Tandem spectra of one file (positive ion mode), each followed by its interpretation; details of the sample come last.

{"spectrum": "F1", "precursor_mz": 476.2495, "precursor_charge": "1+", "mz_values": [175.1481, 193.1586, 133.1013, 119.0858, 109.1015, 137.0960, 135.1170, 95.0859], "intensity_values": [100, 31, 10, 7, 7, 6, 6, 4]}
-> Likely formula C22H34O10 ([M+NH4]+, ion C22H38NO10+). Estimated probability 0.97. tR 4.8 min.
Ranked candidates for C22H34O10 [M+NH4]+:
- 0.26 CC1=CC(=O)CC(C)(C)C1CCC(C)OC1OC(COC(=O)CC(=O)O)C(O)C(O)C1O
- 0.74 something else
Assigned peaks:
- m/z 193.1586 C13H21O+
- m/z 175.1481 C13H19+
- m/z 137.0960 C9H13O+
- m/z 135.1170 C10H15+
- m/z 133.1013 C10H13+
- m/z 119.0858 C9H11+
- m/z 109.1015 C8H13+
- m/z 95.0859 C7H11+

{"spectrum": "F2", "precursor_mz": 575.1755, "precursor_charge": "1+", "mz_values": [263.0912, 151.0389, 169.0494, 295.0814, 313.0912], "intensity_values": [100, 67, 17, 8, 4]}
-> Likely formula C28H30O13 ([M+H]+, ion C28H31O13+). Class: Tannins. Estimated probability 1.00. tR 4.9 min.
Ranked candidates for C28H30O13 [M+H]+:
- 0.48 COc1cc(C(=O)OCC2OC(OC(C)(C)C3Cc4cc5ccc(=O)oc5c(O)c4O3)C(O)C(O)C2O)ccc1O
- 0.52 something else
Assigned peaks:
- m/z 313.0912 C14H17O8+
- m/z 295.0814 C14H15O7+
- m/z 263.0912 C14H15O5+
- m/z 169.0494 C8H9O4+
- m/z 151.0389 C8H7O3+

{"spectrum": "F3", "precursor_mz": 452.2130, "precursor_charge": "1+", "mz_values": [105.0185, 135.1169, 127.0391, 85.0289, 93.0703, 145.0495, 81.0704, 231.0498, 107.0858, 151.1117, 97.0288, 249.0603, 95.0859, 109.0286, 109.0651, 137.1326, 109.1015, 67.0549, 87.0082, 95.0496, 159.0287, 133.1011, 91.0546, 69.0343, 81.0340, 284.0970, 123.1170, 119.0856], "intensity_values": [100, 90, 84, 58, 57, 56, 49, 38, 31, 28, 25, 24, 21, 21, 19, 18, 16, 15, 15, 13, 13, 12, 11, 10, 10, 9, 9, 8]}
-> Likely formula C19H30O11 ([M+NH4]+, ion C19H34NO11+). Estimated probability 0.96. tR 4.8 min.
Assigned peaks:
- m/z 284.0970 C9H18NO9+
- m/z 249.0603 C9H13O8+
- m/z 231.0498 C9H11O7+
- m/z 159.0287 C6H7O5+
- m/z 151.1117 C10H15O+
- m/z 145.0495 C6H9O4+
- m/z 137.1326 C10H17+
- m/z 135.1169 C10H15+
- m/z 133.1011 C10H13+
- m/z 127.0391 C6H7O3+
- m/z 123.1170 C9H15+
- m/z 119.0856 C9H11+
- m/z 109.1015 C8H13+
- m/z 109.0651 C7H9O+
- m/z 109.0286 C6H5O2+
- m/z 107.0858 C8H11+
- m/z 105.0185 C3H5O4+
- m/z 97.0288 C5H5O2+
- m/z 95.0859 C7H11+
- m/z 95.0496 C6H7O+
- m/z 93.0703 C7H9+
- m/z 91.0546 C7H7+
- m/z 87.0082 C3H3O3+
- m/z 85.0289 C4H5O2+
- m/z 81.0704 C6H9+
- m/z 81.0340 C5H5O+
- m/z 69.0343 C4H5O+
- m/z 67.0549 C5H7+

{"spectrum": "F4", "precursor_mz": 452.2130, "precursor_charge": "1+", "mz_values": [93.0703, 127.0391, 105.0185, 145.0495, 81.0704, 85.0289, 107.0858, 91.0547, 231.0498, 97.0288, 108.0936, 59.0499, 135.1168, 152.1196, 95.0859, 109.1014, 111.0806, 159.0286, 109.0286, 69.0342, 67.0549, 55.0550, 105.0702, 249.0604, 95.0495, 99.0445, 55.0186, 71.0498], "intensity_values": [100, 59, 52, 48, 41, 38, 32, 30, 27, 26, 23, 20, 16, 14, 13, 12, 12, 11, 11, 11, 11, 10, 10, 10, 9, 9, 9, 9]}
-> Likely formula C19H30O11 ([M+NH4]+, ion C19H34NO11+). Estimated probability 0.99. tR 4.9 min.
Assigned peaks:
- m/z 249.0604 C9H13O8+
- m/z 231.0498 C9H11O7+
- m/z 159.0286 C6H7O5+
- m/z 145.0495 C6H9O4+
- m/z 135.1168 C10H15+
- m/z 127.0391 C6H7O3+
- m/z 111.0806 C7H11O+
- m/z 109.1014 C8H13+
- m/z 109.0286 C6H5O2+
- m/z 107.0858 C8H11+
- m/z 105.0702 C8H9+
- m/z 105.0185 C3H5O4+
- m/z 99.0445 C5H7O2+
- m/z 97.0288 C5H5O2+
- m/z 95.0859 C7H11+
- m/z 95.0495 C6H7O+
- m/z 93.0703 C7H9+
- m/z 91.0547 C7H7+
- m/z 85.0289 C4H5O2+
- m/z 81.0704 C6H9+
- m/z 71.0498 C4H7O+
- m/z 69.0342 C4H5O+
- m/z 67.0549 C5H7+
- m/z 59.0499 C3H7O+
- m/z 55.0550 C4H7+
- m/z 55.0186 C3H3O+

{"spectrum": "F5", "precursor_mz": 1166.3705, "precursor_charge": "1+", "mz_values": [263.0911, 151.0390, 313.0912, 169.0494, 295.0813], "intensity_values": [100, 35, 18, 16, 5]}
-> Likely formula C28H30O13 ([2M+NH4]+, ion C56H64NO26+). Class: Tannins. This ion alone may not settle the call. Estimated probability 0.93. tR 4.9 min.
Assigned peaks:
- m/z 313.0912 C14H17O8+
- m/z 295.0813 C14H15O7+
- m/z 263.0911 C14H15O5+
- m/z 169.0494 C8H9O4+
- m/z 151.0390 C8H7O3+

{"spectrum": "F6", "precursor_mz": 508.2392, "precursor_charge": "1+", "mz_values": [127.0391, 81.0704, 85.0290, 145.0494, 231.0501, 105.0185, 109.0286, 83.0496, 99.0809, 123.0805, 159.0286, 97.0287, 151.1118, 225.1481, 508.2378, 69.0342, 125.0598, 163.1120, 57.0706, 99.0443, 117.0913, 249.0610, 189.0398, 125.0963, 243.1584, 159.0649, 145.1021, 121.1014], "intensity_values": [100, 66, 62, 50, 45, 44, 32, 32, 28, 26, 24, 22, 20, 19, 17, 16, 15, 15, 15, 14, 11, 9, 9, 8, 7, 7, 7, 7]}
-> Likely formula C22H34O12 ([M+NH4]+, ion C22H38NO12+). Estimated probability 0.93. tR 4.8 min.
Assigned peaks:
- m/z 508.2378 C22H38NO12+ (precursor)
- m/z 249.0610 C9H13O8+
- m/z 231.0501 C9H11O7+
- m/z 225.1481 C13H21O3+
- m/z 189.0398 C7H9O6+
- m/z 163.1120 C11H15O+
- m/z 159.0649 C7H11O4+
- m/z 159.0286 C6H7O5+
- m/z 151.1118 C10H15O+
- m/z 145.1021 C11H13+
- m/z 145.0494 C6H9O4+
- m/z 127.0391 C6H7O3+
- m/z 125.0963 C8H13O+
- m/z 125.0598 C7H9O2+
- m/z 123.0805 C8H11O+
- m/z 121.1014 C9H13+
- m/z 117.0913 C6H13O2+
- m/z 109.0286 C6H5O2+
- m/z 105.0185 C3H5O4+
- m/z 99.0809 C6H11O+
- m/z 99.0443 C5H7O2+
- m/z 97.0287 C5H5O2+
- m/z 85.0290 C4H5O2+
- m/z 83.0496 C5H7O+
- m/z 81.0704 C6H9+
- m/z 69.0342 C4H5O+
- m/z 57.0706 C4H9+

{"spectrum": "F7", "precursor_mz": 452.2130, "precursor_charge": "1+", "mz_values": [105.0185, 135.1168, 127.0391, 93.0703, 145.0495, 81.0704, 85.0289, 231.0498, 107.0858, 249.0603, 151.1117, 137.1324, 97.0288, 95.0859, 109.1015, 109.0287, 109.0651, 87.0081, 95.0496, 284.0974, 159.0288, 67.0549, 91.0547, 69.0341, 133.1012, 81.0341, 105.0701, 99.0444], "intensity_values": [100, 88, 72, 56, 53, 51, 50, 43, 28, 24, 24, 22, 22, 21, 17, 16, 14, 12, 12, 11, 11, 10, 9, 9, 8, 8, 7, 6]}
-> Likely formula C19H30O11 ([M+NH4]+, ion C19H34NO11+). Estimated probability 0.99. tR 4.8 min.
Assigned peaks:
- m/z 284.0974 C9H18NO9+
- m/z 249.0603 C9H13O8+
- m/z 231.0498 C9H11O7+
- m/z 159.0288 C6H7O5+
- m/z 151.1117 C10H15O+
- m/z 145.0495 C6H9O4+
- m/z 137.1324 C10H17+
- m/z 135.1168 C10H15+
- m/z 133.1012 C10H13+
- m/z 127.0391 C6H7O3+
- m/z 109.1015 C8H13+
- m/z 109.0651 C7H9O+
- m/z 109.0287 C6H5O2+
- m/z 107.0858 C8H11+
- m/z 105.0701 C8H9+
- m/z 105.0185 C3H5O4+
- m/z 99.0444 C5H7O2+
- m/z 97.0288 C5H5O2+
- m/z 95.0859 C7H11+
- m/z 95.0496 C6H7O+
- m/z 93.0703 C7H9+
- m/z 91.0547 C7H7+
- m/z 87.0081 C3H3O3+
- m/z 85.0289 C4H5O2+
- m/z 81.0704 C6H9+
- m/z 81.0341 C5H5O+
- m/z 69.0341 C4H5O+
- m/z 67.0549 C5H7+

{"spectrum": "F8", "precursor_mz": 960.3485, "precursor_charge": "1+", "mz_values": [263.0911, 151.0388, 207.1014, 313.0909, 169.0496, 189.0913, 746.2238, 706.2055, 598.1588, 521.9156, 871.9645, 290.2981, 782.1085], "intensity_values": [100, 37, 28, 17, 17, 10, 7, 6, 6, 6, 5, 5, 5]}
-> Unassigned. tR 4.9 min.

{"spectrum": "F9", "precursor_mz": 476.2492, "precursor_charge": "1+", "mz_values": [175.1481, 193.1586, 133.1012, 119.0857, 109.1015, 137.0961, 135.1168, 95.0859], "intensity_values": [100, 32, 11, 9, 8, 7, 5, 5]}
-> Likely formula C22H34O10 ([M+NH4]+, ion C22H38NO10+). Estimated probability 0.97. tR 4.8 min.
Ranked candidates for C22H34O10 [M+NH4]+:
- 0.26 CC1=CC(=O)CC(C)(C)C1CCC(C)OC1OC(COC(=O)CC(=O)O)C(O)C(O)C1O
- 0.74 something else
Assigned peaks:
- m/z 193.1586 C13H21O+
- m/z 175.1481 C13H19+
- m/z 137.0961 C9H13O+
- m/z 135.1168 C10H15+
- m/z 133.1012 C10H13+
- m/z 119.0857 C9H11+
- m/z 109.1015 C8H13+
- m/z 95.0859 C7H11+

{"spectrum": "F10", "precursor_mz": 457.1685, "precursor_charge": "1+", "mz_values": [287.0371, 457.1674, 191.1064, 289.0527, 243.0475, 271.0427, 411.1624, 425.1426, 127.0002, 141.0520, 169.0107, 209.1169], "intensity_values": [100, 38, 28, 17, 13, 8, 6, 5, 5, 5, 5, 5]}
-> Likely formula C19H30O11 ([M+Na]+, ion C19H30NaO11+). Estimated probability 0.90. tR 4.9 min.
Assigned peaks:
- m/z 457.1674 C19H30NaO11+ (precursor)
- m/z 425.1426 C18H26NaO10+ (loss of CH4O)
- m/z 411.1624 C18H28NaO9+ (loss of CH2O2)
- m/z 289.0527 C9H14NaO9+
- m/z 287.0371 C9H12NaO9+
- m/z 271.0427 C9H12NaO8+
- m/z 243.0475 C8H12NaO7+
- m/z 209.1169 C12H17O3+
- m/z 191.1064 C12H15O2+
- m/z 169.0107 C5H6NaO5+
- m/z 141.0520 C5H10NaO3+
- m/z 127.0002 C3H4NaO4+

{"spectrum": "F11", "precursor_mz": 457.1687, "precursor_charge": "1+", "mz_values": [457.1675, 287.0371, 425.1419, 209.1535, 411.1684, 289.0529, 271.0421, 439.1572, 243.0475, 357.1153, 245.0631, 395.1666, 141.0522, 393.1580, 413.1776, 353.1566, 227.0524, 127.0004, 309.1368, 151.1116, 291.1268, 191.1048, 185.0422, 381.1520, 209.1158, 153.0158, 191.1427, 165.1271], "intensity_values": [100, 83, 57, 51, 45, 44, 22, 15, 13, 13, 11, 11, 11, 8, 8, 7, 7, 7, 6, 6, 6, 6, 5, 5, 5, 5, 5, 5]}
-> Likely formula C19H30O11 ([M+Na]+, ion C19H30NaO11+). Estimated probability 0.92. tR 4.9 min.
Assigned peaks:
- m/z 457.1675 C19H30NaO11+ (precursor)
- m/z 439.1572 C19H28NaO10+ (loss of H2O)
- m/z 425.1419 C18H26NaO10+ (loss of CH4O)
- m/z 413.1776 C18H30NaO9+ (loss of CO2)
- m/z 381.1520 C17H26NaO8+ (loss of C2H4O3)
- m/z 357.1153 C14H22NaO9+
- m/z 353.1566 C16H26NaO7+
- m/z 289.0529 C9H14NaO9+
- m/z 287.0371 C9H12NaO9+
- m/z 271.0421 C9H12NaO8+
- m/z 245.0631 C8H14NaO7+
- m/z 243.0475 C8H12NaO7+
- m/z 227.0524 C8H12NaO6+
- m/z 209.1535 C13H21O2+
- m/z 209.1158 C10H18NaO3+
- m/z 191.1427 C13H19O+
- m/z 191.1048 C10H16NaO2+
- m/z 185.0422 C6H10NaO5+
- m/z 165.1271 C11H17O+
- m/z 153.0158 C5H6NaO4+
- m/z 151.1116 C10H15O+
- m/z 141.0522 C5H10NaO3+
- m/z 127.0004 C3H4NaO4+

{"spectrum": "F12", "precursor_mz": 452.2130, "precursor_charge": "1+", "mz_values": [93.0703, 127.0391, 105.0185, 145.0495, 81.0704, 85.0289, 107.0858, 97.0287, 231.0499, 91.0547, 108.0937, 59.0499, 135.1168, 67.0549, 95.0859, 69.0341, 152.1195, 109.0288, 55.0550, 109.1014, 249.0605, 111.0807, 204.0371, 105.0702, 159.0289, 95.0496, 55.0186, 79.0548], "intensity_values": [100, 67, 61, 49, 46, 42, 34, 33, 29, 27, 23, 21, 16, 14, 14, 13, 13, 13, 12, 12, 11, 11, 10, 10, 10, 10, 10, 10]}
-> Likely formula C19H30O11 ([M+NH4]+, ion C19H34NO11+). Estimated probability 0.99. tR 4.9 min.
Assigned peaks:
- m/z 249.0605 C9H13O8+
- m/z 231.0499 C9H11O7+
- m/z 159.0289 C6H7O5+
- m/z 145.0495 C6H9O4+
- m/z 135.1168 C10H15+
- m/z 127.0391 C6H7O3+
- m/z 111.0807 C7H11O+
- m/z 109.1014 C8H13+
- m/z 109.0288 C6H5O2+
- m/z 107.0858 C8H11+
- m/z 105.0702 C8H9+
- m/z 105.0185 C3H5O4+
- m/z 97.0287 C5H5O2+
- m/z 95.0859 C7H11+
- m/z 95.0496 C6H7O+
- m/z 93.0703 C7H9+
- m/z 91.0547 C7H7+
- m/z 85.0289 C4H5O2+
- m/z 81.0704 C6H9+
- m/z 79.0548 C6H7+
- m/z 69.0341 C4H5O+
- m/z 67.0549 C5H7+
- m/z 59.0499 C3H7O+
- m/z 55.0550 C4H7+
- m/z 55.0186 C3H3O+

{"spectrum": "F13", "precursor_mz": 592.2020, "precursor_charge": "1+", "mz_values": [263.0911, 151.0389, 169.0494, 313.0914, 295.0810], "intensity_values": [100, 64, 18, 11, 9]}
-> Likely formula C28H30O13 ([M+NH4]+, ion C28H34NO13+). Estimated probability 1.00. tR 4.9 min.
Ranked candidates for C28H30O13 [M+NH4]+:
- 0.13 COc1cc(C(=O)OCC2OC(OC(C)(C)C3Cc4cc5ccc(=O)oc5c(O)c4O3)C(O)C(O)C2O)ccc1O
- 0.87 something else
Assigned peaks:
- m/z 313.0914 C14H17O8+
- m/z 295.0810 C14H15O7+
- m/z 263.0911 C14H15O5+
- m/z 169.0494 C8H9O4+
- m/z 151.0389 C8H7O3+

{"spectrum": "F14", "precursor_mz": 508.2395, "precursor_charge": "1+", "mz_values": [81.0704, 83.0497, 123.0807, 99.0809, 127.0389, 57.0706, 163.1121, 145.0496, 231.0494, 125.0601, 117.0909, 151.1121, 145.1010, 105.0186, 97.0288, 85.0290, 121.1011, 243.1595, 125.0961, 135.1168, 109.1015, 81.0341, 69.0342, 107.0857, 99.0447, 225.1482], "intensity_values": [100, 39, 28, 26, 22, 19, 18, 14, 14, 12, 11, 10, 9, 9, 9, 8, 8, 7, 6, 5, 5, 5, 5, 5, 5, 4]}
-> Likely formula C22H34O12 ([M+NH4]+, ion C22H38NO12+). Estimated probability 0.92. tR 4.8 min.
Assigned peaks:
- m/z 243.1595 C13H23O4+
- m/z 231.0494 C9H11O7+
- m/z 225.1482 C13H21O3+
- m/z 163.1121 C11H15O+
- m/z 151.1121 C10H15O+
- m/z 145.1010 C11H13+
- m/z 145.0496 C6H9O4+
- m/z 135.1168 C10H15+
- m/z 127.0389 C6H7O3+
- m/z 125.0961 C8H13O+
- m/z 125.0601 C7H9O2+
- m/z 123.0807 C8H11O+
- m/z 121.1011 C9H13+
- m/z 117.0909 C6H13O2+
- m/z 109.1015 C8H13+
- m/z 107.0857 C8H11+
- m/z 105.0186 C3H5O4+
- m/z 99.0809 C6H11O+
- m/z 99.0447 C5H7O2+
- m/z 97.0288 C5H5O2+
- m/z 85.0290 C4H5O2+
- m/z 83.0497 C5H7O+
- m/z 81.0704 C6H9+
- m/z 81.0341 C5H5O+
- m/z 69.0342 C4H5O+
- m/z 57.0706 C4H9+

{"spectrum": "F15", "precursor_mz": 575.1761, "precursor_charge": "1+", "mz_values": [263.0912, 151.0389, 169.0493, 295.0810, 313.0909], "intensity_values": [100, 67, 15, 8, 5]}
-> Likely formula C28H30O13 ([M+H]+, ion C28H31O13+). Class: Tannins. Estimated probability 1.00. tR 5.0 min.
Ranked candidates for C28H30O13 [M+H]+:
- 0.48 COc1cc(C(=O)OCC2OC(OC(C)(C)C3Cc4cc5ccc(=O)oc5c(O)c4O3)C(O)C(O)C2O)ccc1O
- 0.52 something else
Assigned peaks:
- m/z 295.0810 C14H15O7+
- m/z 263.0912 C14H15O5+
- m/z 169.0493 C8H9O4+
- m/z 151.0389 C8H7O3+

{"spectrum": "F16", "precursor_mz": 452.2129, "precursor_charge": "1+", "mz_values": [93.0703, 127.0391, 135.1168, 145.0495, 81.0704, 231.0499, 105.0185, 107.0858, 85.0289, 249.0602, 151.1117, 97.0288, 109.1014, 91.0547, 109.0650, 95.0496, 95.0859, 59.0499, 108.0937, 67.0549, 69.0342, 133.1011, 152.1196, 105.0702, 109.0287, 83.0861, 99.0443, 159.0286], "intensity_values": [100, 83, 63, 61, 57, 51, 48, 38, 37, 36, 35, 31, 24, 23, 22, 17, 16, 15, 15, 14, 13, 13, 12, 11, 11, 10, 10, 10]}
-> Likely formula C19H30O11 ([M+NH4]+, ion C19H34NO11+). Estimated probability 0.98. tR 4.8 min.
Assigned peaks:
- m/z 249.0602 C9H13O8+
- m/z 231.0499 C9H11O7+
- m/z 159.0286 C6H7O5+
- m/z 151.1117 C10H15O+
- m/z 145.0495 C6H9O4+
- m/z 135.1168 C10H15+
- m/z 133.1011 C10H13+
- m/z 127.0391 C6H7O3+
- m/z 109.1014 C8H13+
- m/z 109.0650 C7H9O+
- m/z 109.0287 C6H5O2+
- m/z 107.0858 C8H11+
- m/z 105.0702 C8H9+
- m/z 105.0185 C3H5O4+
- m/z 99.0443 C5H7O2+
- m/z 97.0288 C5H5O2+
- m/z 95.0859 C7H11+
- m/z 95.0496 C6H7O+
- m/z 93.0703 C7H9+
- m/z 91.0547 C7H7+
- m/z 85.0289 C4H5O2+
- m/z 83.0861 C6H11+
- m/z 81.0704 C6H9+
- m/z 69.0342 C4H5O+
- m/z 67.0549 C5H7+
- m/z 59.0499 C3H7O+

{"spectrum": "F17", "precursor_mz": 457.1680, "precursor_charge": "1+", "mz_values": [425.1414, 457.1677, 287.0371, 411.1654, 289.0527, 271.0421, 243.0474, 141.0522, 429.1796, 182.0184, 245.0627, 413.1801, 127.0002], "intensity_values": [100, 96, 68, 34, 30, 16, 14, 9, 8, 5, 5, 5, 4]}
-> Likely formula C19H30O11 ([M+Na]+, ion C19H30NaO11+). Estimated probability 0.97. tR 4.8 min.
Assigned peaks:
- m/z 457.1677 C19H30NaO11+ (precursor)
- m/z 425.1414 C18H26NaO10+ (loss of CH4O)
- m/z 413.1801 C18H30NaO9+ (loss of CO2)
- m/z 289.0527 C9H14NaO9+
- m/z 287.0371 C9H12NaO9+
- m/z 271.0421 C9H12NaO8+
- m/z 245.0627 C8H14NaO7+
- m/z 243.0474 C8H12NaO7+
- m/z 141.0522 C5H10NaO3+
- m/z 127.0002 C3H4NaO4+

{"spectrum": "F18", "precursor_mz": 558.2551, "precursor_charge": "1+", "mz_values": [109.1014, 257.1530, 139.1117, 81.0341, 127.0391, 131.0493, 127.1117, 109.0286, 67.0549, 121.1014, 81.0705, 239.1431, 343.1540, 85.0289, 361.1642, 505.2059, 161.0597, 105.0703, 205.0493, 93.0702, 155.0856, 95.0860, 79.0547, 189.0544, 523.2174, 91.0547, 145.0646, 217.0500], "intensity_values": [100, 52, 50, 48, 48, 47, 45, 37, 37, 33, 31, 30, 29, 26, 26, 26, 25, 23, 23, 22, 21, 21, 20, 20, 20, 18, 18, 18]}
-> Likely formula C26H36O12 ([M+NH4]+, ion C26H40NO12+). Estimated probability 0.93. tR 4.9 min.
Assigned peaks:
- m/z 523.2174 C26H35O11+ (loss of H2O + NH3)
- m/z 505.2059 C26H33O10+ (loss of 2 H2O + NH3)
- m/z 361.1642 C20H25O6+
- m/z 257.1530 C17H21O2+
- m/z 239.1431 C17H19O+
- m/z 217.0500 C12H9O4+
- m/z 205.0493 C11H9O4+
- m/z 189.0544 C11H9O3+
- m/z 161.0597 C10H9O2+
- m/z 155.0856 C12H11+
- m/z 145.0646 C10H9O+
- m/z 139.1117 C9H15O+
- m/z 131.0493 C9H7O+
- m/z 127.1117 C8H15O+
- m/z 127.0391 C6H7O3+
- m/z 121.1014 C9H13+
- m/z 109.1014 C8H13+
- m/z 109.0286 C6H5O2+
- m/z 105.0703 C8H9+
- m/z 95.0860 C7H11+
- m/z 93.0702 C7H9+
- m/z 91.0547 C7H7+
- m/z 85.0289 C4H5O2+
- m/z 81.0705 C6H9+
- m/z 81.0341 C5H5O+
- m/z 79.0547 C6H7+
- m/z 67.0549 C5H7+

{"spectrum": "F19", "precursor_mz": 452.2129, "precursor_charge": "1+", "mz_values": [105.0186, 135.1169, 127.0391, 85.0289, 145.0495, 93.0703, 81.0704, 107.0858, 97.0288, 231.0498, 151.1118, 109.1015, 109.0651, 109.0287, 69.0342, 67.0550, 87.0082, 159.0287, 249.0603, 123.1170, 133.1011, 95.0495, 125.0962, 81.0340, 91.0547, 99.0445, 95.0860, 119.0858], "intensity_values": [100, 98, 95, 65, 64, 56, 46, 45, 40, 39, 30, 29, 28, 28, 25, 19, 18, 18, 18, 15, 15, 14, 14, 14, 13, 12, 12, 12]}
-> Likely formula C19H30O11 ([M+NH4]+, ion C19H34NO11+). Estimated probability 0.96. tR 4.8 min.
Assigned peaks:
- m/z 249.0603 C9H13O8+
- m/z 231.0498 C9H11O7+
- m/z 159.0287 C6H7O5+
- m/z 151.1118 C10H15O+
- m/z 145.0495 C6H9O4+
- m/z 135.1169 C10H15+
- m/z 133.1011 C10H13+
- m/z 127.0391 C6H7O3+
- m/z 125.0962 C8H13O+
- m/z 123.1170 C9H15+
- m/z 119.0858 C9H11+
- m/z 109.1015 C8H13+
- m/z 109.0651 C7H9O+
- m/z 109.0287 C6H5O2+
- m/z 107.0858 C8H11+
- m/z 105.0186 C3H5O4+
- m/z 99.0445 C5H7O2+
- m/z 97.0288 C5H5O2+
- m/z 95.0860 C7H11+
- m/z 95.0495 C6H7O+
- m/z 93.0703 C7H9+
- m/z 91.0547 C7H7+
- m/z 87.0082 C3H3O3+
- m/z 85.0289 C4H5O2+
- m/z 81.0704 C6H9+
- m/z 81.0340 C5H5O+
- m/z 69.0342 C4H5O+
- m/z 67.0550 C5H7+

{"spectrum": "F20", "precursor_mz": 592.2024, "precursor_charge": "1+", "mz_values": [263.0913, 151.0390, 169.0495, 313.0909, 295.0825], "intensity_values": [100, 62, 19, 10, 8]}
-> Likely formula C28H30O13 ([M+NH4]+, ion C28H34NO13+). Estimated probability 1.00. tR 4.9 min.
Ranked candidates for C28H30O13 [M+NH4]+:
- 0.13 COc1cc(C(=O)OCC2OC(OC(C)(C)C3Cc4cc5ccc(=O)oc5c(O)c4O3)C(O)C(O)C2O)ccc1O
- 0.87 something else
Assigned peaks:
- m/z 295.0825 C14H15O7+
- m/z 263.0913 C14H15O5+
- m/z 169.0495 C8H9O4+
- m/z 151.0390 C8H7O3+

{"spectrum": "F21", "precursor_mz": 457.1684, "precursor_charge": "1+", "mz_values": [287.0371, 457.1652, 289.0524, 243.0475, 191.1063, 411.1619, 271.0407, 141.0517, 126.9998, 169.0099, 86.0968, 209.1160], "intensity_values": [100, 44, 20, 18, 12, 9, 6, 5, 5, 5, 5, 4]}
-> Likely formula C19H30O11 ([M+Na]+, ion C19H30NaO11+). Estimated probability 0.91. tR 4.9 min.
Assigned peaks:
- m/z 457.1652 C19H30NaO11+ (precursor)
- m/z 411.1619 C18H28NaO9+ (loss of CH2O2)
- m/z 289.0524 C9H14NaO9+
- m/z 287.0371 C9H12NaO9+
- m/z 243.0475 C8H12NaO7+
- m/z 209.1160 C10H18NaO3+
- m/z 191.1063 C12H15O2+
- m/z 141.0517 C5H10NaO3+
- m/z 126.9998 C3H4NaO4+

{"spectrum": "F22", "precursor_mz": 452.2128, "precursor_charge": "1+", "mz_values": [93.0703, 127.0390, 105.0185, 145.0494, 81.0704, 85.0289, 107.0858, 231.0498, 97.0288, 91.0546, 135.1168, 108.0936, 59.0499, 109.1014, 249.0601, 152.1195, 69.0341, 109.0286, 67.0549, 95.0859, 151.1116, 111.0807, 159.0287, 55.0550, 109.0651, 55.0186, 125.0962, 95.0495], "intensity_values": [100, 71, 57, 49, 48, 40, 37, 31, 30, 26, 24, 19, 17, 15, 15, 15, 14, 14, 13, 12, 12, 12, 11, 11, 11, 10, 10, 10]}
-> Likely formula C19H30O11 ([M+NH4]+, ion C19H34NO11+). Estimated probability 0.99. tR 4.9 min.
Assigned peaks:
- m/z 249.0601 C9H13O8+
- m/z 231.0498 C9H11O7+
- m/z 159.0287 C6H7O5+
- m/z 151.1116 C10H15O+
- m/z 145.0494 C6H9O4+
- m/z 135.1168 C10H15+
- m/z 127.0390 C6H7O3+
- m/z 125.0962 C8H13O+
- m/z 111.0807 C7H11O+
- m/z 109.1014 C8H13+
- m/z 109.0651 C7H9O+
- m/z 109.0286 C6H5O2+
- m/z 107.0858 C8H11+
- m/z 105.0185 C3H5O4+
- m/z 97.0288 C5H5O2+
- m/z 95.0859 C7H11+
- m/z 95.0495 C6H7O+
- m/z 93.0703 C7H9+
- m/z 91.0546 C7H7+
- m/z 85.0289 C4H5O2+
- m/z 81.0704 C6H9+
- m/z 69.0341 C4H5O+
- m/z 67.0549 C5H7+
- m/z 59.0499 C3H7O+
- m/z 55.0550 C4H7+
- m/z 55.0186 C3H3O+

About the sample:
Organism: Levisticum officinale
Mass spectrometer: Orbitrap Fusion
Setting: botanical garden, adult live plants
Material: leaf
Study: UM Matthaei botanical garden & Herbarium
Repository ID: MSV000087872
